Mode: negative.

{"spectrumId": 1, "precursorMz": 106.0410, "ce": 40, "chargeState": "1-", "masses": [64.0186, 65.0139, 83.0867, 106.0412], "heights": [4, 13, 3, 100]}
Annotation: Likely formula C5H5N3 ([M-H]-, ion C5H4N3-). RT = 490 s.
Annotated peaks: 106.0412: precursor; 65.0139: C3HN2-; 64.0186: C4H2N-

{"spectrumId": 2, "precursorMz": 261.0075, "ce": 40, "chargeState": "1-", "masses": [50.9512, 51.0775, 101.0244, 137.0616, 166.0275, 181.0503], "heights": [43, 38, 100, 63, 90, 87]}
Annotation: The ion is C9H9O7S-. Another ion of the same compound would help confirm this. RT = 490 s.
Annotated peaks: 181.0503: C9H9O4-; 166.0275: C8H6O4-•; 137.0616: C8H9O2-; 101.0244: C4H5O3-

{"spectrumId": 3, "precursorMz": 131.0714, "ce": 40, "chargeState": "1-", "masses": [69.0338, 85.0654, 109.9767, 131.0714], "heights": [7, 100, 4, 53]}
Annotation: The ion is C6H11O3-. RT = 491 s.
Annotated peaks: 131.0714: precursor; 85.0654: C5H9O-; 69.0338: C4H5O-

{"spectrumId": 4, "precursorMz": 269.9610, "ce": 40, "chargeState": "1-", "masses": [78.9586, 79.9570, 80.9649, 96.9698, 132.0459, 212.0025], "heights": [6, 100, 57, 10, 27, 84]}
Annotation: Unassigned. RT = 494 s

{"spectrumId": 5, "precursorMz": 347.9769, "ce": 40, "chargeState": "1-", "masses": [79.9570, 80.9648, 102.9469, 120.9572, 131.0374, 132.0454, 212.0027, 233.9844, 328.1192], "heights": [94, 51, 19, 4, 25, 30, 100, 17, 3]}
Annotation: Unknown. RT = 496 s

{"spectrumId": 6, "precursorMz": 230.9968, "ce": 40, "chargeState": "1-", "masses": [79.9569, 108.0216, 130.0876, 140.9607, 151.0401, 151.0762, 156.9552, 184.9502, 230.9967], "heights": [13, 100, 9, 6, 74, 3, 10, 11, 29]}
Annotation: Likely formula C8H8O6S ([M-H]-, ion C8H7O6S-). Likely class: Organic sulfuric acids and derivatives. RT = 498 s.
Annotated peaks: 230.9967: precursor; 151.0401: C8H7O3-; 108.0216: C6H4O2-•

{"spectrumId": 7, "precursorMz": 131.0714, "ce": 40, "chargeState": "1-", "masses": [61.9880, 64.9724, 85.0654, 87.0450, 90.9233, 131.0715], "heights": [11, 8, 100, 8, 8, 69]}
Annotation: The ion is C6H11O3-. RT = 502 s.
Annotated peaks: 131.0715: precursor; 87.0450: C4H7O2-; 85.0654: C5H9O-

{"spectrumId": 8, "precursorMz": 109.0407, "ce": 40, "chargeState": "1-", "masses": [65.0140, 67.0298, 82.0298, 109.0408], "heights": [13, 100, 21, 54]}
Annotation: Likely formula C5H6N2O ([M-H]-, ion C5H5N2O-). RT = 506 s.
Annotated peaks: 109.0408: precursor; 82.0298: C4H4NO-; 67.0298: C3H3N2-; 65.0140: C3HN2-
Chance of each structure for C5H6N2O [M-H]-: N-[(Z)-2-cyanoethenyl]acetamide, CC(=O)NC=CC#N: 43%; N-(1-cyanoethenyl)acetamide, C=C(C#N)NC(C)=O: 8%; other: 49%

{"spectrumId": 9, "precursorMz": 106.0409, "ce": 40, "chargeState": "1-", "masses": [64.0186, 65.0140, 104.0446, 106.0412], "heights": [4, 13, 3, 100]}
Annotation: Likely formula C5H5N3 ([M-H]-, ion C5H4N3-). RT = 511 s.
Annotated peaks: 106.0412: precursor; 65.0140: C3HN2-; 64.0186: C4H2N-

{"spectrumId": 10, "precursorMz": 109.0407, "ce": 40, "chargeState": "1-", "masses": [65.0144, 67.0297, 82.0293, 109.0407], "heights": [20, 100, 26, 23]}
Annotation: Likely formula C5H6N2O ([M-H]-, ion C5H5N2O-). RT = 517 s.
Annotated peaks: 109.0407: precursor; 82.0293: C4H4NO-; 67.0297: C3H3N2-; 65.0144: C3HN2-
Chance of each structure for C5H6N2O [M-H]-: N-[(Z)-2-cyanoethenyl]acetamide, CC(=O)NC=CC#N: 43%; N-(1-cyanoethenyl)acetamide, C=C(C#N)NC(C)=O: 8%; other: 49%

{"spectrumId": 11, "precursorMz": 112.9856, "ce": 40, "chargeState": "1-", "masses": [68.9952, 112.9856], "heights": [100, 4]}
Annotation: The ion is C2F3O2-. Possibly formed in the source. RT = 519 s.
Annotated peaks: 112.9856: precursor; 68.9952: CF3-

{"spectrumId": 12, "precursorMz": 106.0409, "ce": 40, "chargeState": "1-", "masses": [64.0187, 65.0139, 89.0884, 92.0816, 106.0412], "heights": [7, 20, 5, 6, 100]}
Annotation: Likely formula C5H5N3 ([M-H]-, ion C5H4N3-). RT = 522 s.
Annotated peaks: 106.0412: precursor; 65.0139: C3HN2-; 64.0187: C4H2N-
Chance of each structure for C5H5N3 [M-H]-: 2-(1-aminoethylidene)propanedinitrile, CC(N)=C(C#N)C#N: 6%; CC(CC#N)=NC#N (in silico): 5%; other: 89%

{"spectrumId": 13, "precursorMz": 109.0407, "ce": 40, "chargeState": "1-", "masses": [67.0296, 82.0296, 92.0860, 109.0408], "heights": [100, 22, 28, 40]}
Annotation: Likely formula C5H6N2O ([M-H]-, ion C5H5N2O-). RT = 527 s.
Annotated peaks: 109.0408: precursor; 82.0296: C4H4NO-; 67.0296: C3H3N2-
Chance of each structure for C5H6N2O [M-H]-: N-[(Z)-2-cyanoethenyl]acetamide, CC(=O)NC=CC#N: 43%; N-(1-cyanoethenyl)acetamide, C=C(C#N)NC(C)=O: 8%; other: 49%

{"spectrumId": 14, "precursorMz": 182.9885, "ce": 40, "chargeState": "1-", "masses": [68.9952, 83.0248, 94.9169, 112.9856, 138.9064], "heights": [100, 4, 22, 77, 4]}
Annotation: The ion is C3HF6O2-. RT = 531 s.
Annotated peaks: 112.9856: C2F3O2-; 68.9952: CF3-

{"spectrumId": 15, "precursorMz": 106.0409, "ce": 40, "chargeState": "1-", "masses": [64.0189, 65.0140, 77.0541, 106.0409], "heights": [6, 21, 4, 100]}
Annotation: Likely formula C5H5N3 ([M-H]-, ion C5H4N3-). RT = 532 s.
Annotated peaks: 106.0409: precursor; 65.0140: C3HN2-; 64.0189: C4H2N-

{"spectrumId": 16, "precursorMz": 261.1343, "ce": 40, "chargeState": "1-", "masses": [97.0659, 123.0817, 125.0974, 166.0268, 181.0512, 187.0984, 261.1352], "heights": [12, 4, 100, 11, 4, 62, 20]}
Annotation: The ion is C12H21O6-. Likely class: Hydroxy acids and derivatives. RT = 534 s.
Annotated peaks: 261.1352: precursor; 187.0984: C9H15O4-; 125.0974: C8H13O-; 97.0659: C6H9O-

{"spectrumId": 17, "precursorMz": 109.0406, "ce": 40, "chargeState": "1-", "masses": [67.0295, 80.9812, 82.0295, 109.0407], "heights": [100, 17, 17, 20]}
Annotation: Likely formula C5H6N2O ([M-H]-, ion C5H5N2O-). RT = 538 s.
Annotated peaks: 109.0407: precursor; 82.0295: C4H4NO-; 67.0295: C3H3N2-

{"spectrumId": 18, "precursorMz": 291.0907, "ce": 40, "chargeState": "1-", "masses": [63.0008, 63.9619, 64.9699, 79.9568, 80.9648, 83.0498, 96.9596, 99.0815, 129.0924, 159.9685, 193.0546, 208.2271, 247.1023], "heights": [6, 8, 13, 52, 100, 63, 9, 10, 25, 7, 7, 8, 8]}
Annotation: Likely formula C12H20O6S ([M-H]-, ion C12H19O6S-). RT = 550 s.
Annotated peaks: 193.0546: C7H13O4S-; 129.0924: C7H13O2-; 99.0815: C6H11O-; 96.9596: HO4S-; 83.0498: C5H7O-; 80.9648: HO3S-; 64.9699: HO2S-

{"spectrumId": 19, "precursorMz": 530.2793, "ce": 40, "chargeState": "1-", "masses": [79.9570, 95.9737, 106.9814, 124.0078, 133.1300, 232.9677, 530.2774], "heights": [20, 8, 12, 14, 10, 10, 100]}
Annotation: Likely formula C26H45NO8S ([M-H]-, ion C26H44NO8S-). Likely class: Steroids and steroid derivatives. RT = 554 s.
Annotated peaks: 530.2774: precursor; 124.0078: C2H6NO3S-; 106.9814: C2H3O3S-
Chance of each structure for C26H45NO8S [M-H]-: CC(CCC(=O)NCCS(=O)(=O)O)C1CCC2C3C(O)CC4C(O)C(O)CCC4(C)C3CC(O)C12C: 11%; CC(CC(O)C(=O)NCCS(=O)(=O)O)C1CC(O)C2C3C(O)CC4CC(O)CCC4(C)C3CCC12C: 4%; CC(CCC(=O)NCCS(=O)(=O)O)C1CCC2(O)C3C(O)CC4CC(O)CC(O)C4(C)C3CCC12C: 3%; CC(CCC(=O)NCCS(=O)(=O)O)C1CCC2C3C(O)C(O)C4CC(O)CCC4(C)C3CC(O)C12C (in silico): 3%; other: 79%

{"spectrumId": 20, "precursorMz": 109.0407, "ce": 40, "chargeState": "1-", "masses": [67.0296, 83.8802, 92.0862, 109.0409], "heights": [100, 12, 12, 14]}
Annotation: Likely formula C5H6N2O ([M-H]-, ion C5H5N2O-). RT = 571 s.
Annotated peaks: 109.0409: precursor; 67.0296: C3H3N2-
Chance of each structure for C5H6N2O [M-H]-: 1-Acetylimidazole, CC(=O)n1ccnc1: 36%; other: 64%

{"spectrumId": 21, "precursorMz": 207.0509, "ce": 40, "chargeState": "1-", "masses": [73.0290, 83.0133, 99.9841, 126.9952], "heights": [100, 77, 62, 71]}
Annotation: The ion is C7H11O7-. RT = 577 s.
Annotated peaks: 83.0133: C4H3O2-; 73.0290: C3H5O2-

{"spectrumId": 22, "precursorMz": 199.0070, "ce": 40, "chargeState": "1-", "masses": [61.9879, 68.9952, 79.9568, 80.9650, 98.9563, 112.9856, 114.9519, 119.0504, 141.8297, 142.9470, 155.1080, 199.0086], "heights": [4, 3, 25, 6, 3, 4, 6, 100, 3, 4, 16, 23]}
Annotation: Likely formula C8H8O4S ([M-H]-, ion C8H7O4S-). Likely class: Organic sulfuric acids and derivatives. RT = 579 s.
Annotated peaks: 199.0086: precursor; 119.0504: C8H7O-; 80.9650: HO3S-
Chance of each structure for C8H8O4S [M-H]-: (3-ethenylphenyl)oxidanesulfonic acid, C=Cc1cccc(OS(=O)(=O)O)c1: 19%; 4-vinylphenol sulfate, C=Cc1ccc(OS(=O)(=O)O)cc1: 10%; 2-phenylethenyl hydrogen sulfate, O=S(=O)(O)OC=Cc1ccccc1: 4%; other: 67%

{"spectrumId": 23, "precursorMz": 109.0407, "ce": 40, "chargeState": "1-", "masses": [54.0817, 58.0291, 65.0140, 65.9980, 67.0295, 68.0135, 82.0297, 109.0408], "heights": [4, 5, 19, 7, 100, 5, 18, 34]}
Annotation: Likely formula C5H6N2O ([M-H]-, ion C5H5N2O-). RT = 582 s.
Annotated peaks: 109.0408: precursor; 82.0297: C4H4NO-; 68.0135: C3H2NO-; 67.0295: C3H3N2-; 65.9980: C3NO-; 65.0140: C3HN2-
Chance of each structure for C5H6N2O [M-H]-: N-[(Z)-2-cyanoethenyl]acetamide, CC(=O)NC=CC#N: 30%; N-(1-cyanoethenyl)acetamide, C=C(C#N)NC(C)=O: 12%; 1-Acetylimidazole, CC(=O)n1ccnc1: 4%; other: 54%

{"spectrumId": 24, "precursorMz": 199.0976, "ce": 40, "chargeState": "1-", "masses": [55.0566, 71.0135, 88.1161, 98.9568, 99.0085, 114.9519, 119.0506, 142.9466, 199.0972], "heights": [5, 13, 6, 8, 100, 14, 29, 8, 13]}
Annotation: The ion is C10H15O4-. RT = 585 s.
Annotated peaks: 199.0972: precursor; 119.0506: C8H7O-; 99.0085: C4H3O3-; 71.0135: C3H3O2-

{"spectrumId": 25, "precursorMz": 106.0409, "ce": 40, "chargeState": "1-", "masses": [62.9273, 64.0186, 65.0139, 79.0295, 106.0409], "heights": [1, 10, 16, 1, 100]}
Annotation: Likely formula C5H5N3 ([M-H]-, ion C5H4N3-). RT = 587 s.
Annotated peaks: 106.0409: precursor; 79.0295: C4H3N2-; 65.0139: C3HN2-; 64.0186: C4H2N-
Chance of each structure for C5H5N3 [M-H]-: 2-(1-aminoethylidene)propanedinitrile, CC(N)=C(C#N)C#N: 6%; CC(CC#N)=NC#N (in silico): 5%; other: 89%

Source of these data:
Sample origin: Canis lupus familiaris
Acquired on: Thermo Q Exactive Orbitrap
This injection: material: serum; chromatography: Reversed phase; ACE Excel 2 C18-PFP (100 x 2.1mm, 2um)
Data set: Canine Diabetes - Preliminary Evaluation of Testing Methods
Repository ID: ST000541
